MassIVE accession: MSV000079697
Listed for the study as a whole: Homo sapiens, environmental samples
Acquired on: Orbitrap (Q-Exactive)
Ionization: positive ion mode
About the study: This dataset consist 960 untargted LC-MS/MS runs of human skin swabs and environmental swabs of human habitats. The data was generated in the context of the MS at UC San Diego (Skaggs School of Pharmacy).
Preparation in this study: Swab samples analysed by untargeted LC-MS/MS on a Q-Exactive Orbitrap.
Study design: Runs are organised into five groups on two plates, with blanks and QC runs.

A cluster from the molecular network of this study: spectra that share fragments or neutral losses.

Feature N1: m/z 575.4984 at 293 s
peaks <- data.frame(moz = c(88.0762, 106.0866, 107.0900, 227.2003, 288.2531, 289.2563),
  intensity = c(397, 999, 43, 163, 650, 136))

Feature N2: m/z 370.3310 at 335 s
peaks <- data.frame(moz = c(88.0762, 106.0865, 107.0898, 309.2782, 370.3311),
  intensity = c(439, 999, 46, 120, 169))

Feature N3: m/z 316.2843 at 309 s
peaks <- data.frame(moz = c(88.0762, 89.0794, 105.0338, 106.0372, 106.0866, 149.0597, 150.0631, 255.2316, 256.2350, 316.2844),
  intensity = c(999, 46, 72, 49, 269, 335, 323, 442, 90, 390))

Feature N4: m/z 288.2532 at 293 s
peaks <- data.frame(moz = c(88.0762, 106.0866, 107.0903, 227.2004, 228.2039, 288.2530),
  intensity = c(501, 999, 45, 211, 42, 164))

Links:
N2 - N4: 82.0779 (+C6H10)
N1 - N4: 287.2452 (+C16H33NO3)
N3 - N4: 28.0311 (+C2H4)

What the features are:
N4: [M+H]+ of C16H33NO3: Lauryl diethanolamide, CCCCCCCCCCCC(=O)N(CCO)CCO, or an isomer much like it. Likely class: Fatty Acyls.
N2: C22H43NO3, [M+H]+: FA 18:1 amide of diethanolamine or an isomer (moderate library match). The chain is known only by its carbons and double bonds. Class: N-acyl amide.
N1: Composition C32H67N2O6+; not identified further. Likely class: Fatty Acyls.
N3: Composition C18H38NO3+; not identified further.
